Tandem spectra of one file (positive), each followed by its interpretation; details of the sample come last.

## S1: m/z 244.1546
[83.049 ... 30 [C5H7O+], 85.029 ... 100 [C4H5O2+], 101.060 ... 10 [C5H9O2+], 111.044 ... 15 [C6H7O2+], 119.024 ... 7, 160.949 ... 8, 184.852 ... 8, 185.081 ... 32 [C9H13O4+ loss of C3H9N], 186.818 ... 8, 244.155 ... 39 [precursor]]
Call: Lipid: CAR 5:1 (C12H21NO4, [M+H]+). Retention 58 s.

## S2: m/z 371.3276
[74.097 ... 5 [C4H12N+], 85.029 ... 5 [C4H5O2+], 90.977 ... 15, 116.882 ... 3, 236.907 ... 4, 268.242 ... 3, 268.264 ... 100 [C17H34NO+], 269.267 ... 19, 313.790 ... 3, 348.978 ... 3]
Call: Composition C21H43N2O3+; not identified further. Retention 272 s.

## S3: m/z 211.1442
[70.065 ... 64 [C4H8N+], 81.034 ... 8 [C5H5O+], 86.097 ... 14 [C5H12N+], 111.044 ... 9 [C6H7O2+], 114.091 ... 9 [C6H12NO+ loss of C5H7NO], 134.060 ... 8 [C8H8NO+ loss of C3H11NO], 183.150 ... 13 [C10H19N2O+ loss of CO], 194.081 ... 11, 194.117 ... 10, 211.144 ... 100 [precursor]]
Call: Composition C11H19N2O2+; not identified further. Retention 74 s.

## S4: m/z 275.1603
[83.061 ... 9 [C4H7N2+], 83.086 ... 14 [C6H11+], 84.045 ... 27 [C4H6NO+], 101.071 ... 19 [C4H9N2O+], 111.081 ... 100 [C7H11O+], 128.107 ... 22 [C7H14NO+], 129.066 ... 45 [C5H9N2O2+], 130.050 ... 77 [C5H8NO3+], 147.077 ... 51 [C5H11N2O3+], 257.150 ... 21 [C12H21N2O4+ loss of H2O]]
Call: Likely formula C12H22N2O5 ([M+H]+, ion C12H23N2O5+). Likely class: Carboxylic acids and derivatives. Retention 69 s.
Candidates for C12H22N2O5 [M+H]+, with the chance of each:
  N(2)-(3-hydroxy-3-methylhexanoyl)-glutamine, CCCC(C)(O)CC(=O)NC(CCC(N)=O)C(=O)O, p=0.30
  5-amino-2-(3-hydroxyheptanoylamino)-5-oxopentanoic acid, CCCCC(O)CC(=O)NC(CCC(N)=O)C(=O)O (in silico), p=0.03
  something else, p=0.67

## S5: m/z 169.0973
[95.013 ... 57 [C5H3O2+ loss of C3H10N2], 100.112 ... 61, 109.065 ... 38 [C7H9O+ loss of CH4N2O], 123.055 ... 56 [C6H7N2O+ loss of C2H6O], 124.039 ... 46 [C6H6NO2+ loss of C2H7N], 126.055 ... 34 [C6H8NO2+ loss of C2H5N], 128.071 ... 40 [C6H10NO2+ loss of C2H3N], 151.087 ... 100 [C8H11N2O+ loss of H2O], 152.071 ... 62 [C8H10NO2+ loss of NH3], 169.097 ... 45 [precursor]]
Call: Composition C8H13N2O2+; not identified further. Retention 29 s.

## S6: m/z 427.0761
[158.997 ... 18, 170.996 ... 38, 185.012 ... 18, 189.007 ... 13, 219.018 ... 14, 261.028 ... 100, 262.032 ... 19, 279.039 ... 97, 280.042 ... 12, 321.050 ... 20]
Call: No annotation. Retention 35 s.

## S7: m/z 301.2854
[240.232 ... 100 [C15H30NO+ loss of C2H7NO], 241.236 ... 18, 301.285 ... 15 [precursor]]
Call: Composition C17H37N2O2+; not identified further. Retention 245 s.
Candidates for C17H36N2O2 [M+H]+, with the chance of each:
  lauramidopropyl dimethylamine oxide, CCCCCCCCCCCC(=O)NCCC[N+](C)(C)[O-], p=0.24
  something else, p=0.76

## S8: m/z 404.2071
[69.034 ... 8 [C4H5O+], 87.044 ... 24 [C4H7O2+], 93.070 ... 3, 105.070 ... 100 [C8H9+], 106.073 ... 9, 121.065 ... 43 [C8H9O+], 122.068 ... 3, 129.055 ... 7 [C6H9O3+], 147.065 ... 7 [C6H11O4+], 267.123 ... 4 [C14H19O5+]]
Call: Composition C22H30NO6+; not identified further. Retention 255 s.

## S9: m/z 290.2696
[56.050 ... 4 [C3H6N+], 74.060 ... 7 [C3H8NO+], 88.076 ... 5 [C4H10NO+], 89.060 ... 3, 118.086 ... 4 [C5H12NO2+], 122.081 ... 9 [C4H12NO3+], 129.055 ... 23, 242.248 ... 31 [C15H32NO+ loss of CH4O2], 243.252 ... 6, 290.269 ... 100 [precursor]]
Call: Composition C16H36NO3+; not identified further. Retention 247 s.
Candidates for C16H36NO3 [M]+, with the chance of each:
  dodecyl-hydroxy-bis(2-hydroxyethyl)azanium, CCCCCCCCCCCC[N+](O)(CCO)CCO, p=0.30
  CCCCCCCCCCCC[N+](CO)(CO)CCO (in silico), p=0.03
  something else, p=0.67

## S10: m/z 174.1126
[70.065 ... 36 [C4H8N+], 80.050 ... 100 [C5H6N+ loss of C3H10O3], 81.034 ... 32 [C5H5O+ loss of C3H11NO2], 85.029 ... 30 [C4H5O2+ loss of C4H11NO], 100.112 ... 56 [C6H14N+ loss of C2H2O3], 108.044 ... 30 [C6H6NO+ loss of C2H10O2], 111.044 ... 27 [C6H7O2+ loss of C2H9NO], 128.143 ... 31, 156.102 ... 35 [C8H14NO2+ loss of H2O], 174.113 ... 51 [precursor]]
Call: Composition C8H16NO3+; not identified further. Retention 32 s.

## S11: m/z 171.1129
[58.066 ... 100 [C3H8N+], 59.050 ... 5 [C3H7O+], 98.984 ... 7, 100.112 ... 31 [C6H14N+ loss of C2HNO2], 125.107 ... 5 [C7H13N2+ loss of CH2O2], 126.055 ... 14 [C6H8NO2+ loss of C2H7N], 127.039 ... 7, 130.967 ... 4, 144.102 ... 40 [C7H14NO2+ loss of HCN], 148.977 ... 5]
Call: Composition C8H15N2O2+; not identified further. Retention 53 s.

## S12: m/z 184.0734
[60.081 ... 11 [C3H10N+], 84.960 ... 5, 86.097 ... 54 [C5H12N+ loss of H3PO4], 113.964 ... 29, 125.000 ... 33 [C2H6O4P+ loss of C3H9N], 131.974 ... 5, 141.959 ... 6, 149.071 ... 7, 167.082 ... 7, 184.073 ... 100 [precursor]]
Call: Composition C5H15NO4P+; not identified further. Retention 41 s.

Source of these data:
Sample origin: Homo sapiens
MS platform: Q Exactive
Material: human milk
Tags: Human milk, Breastmilk
Repository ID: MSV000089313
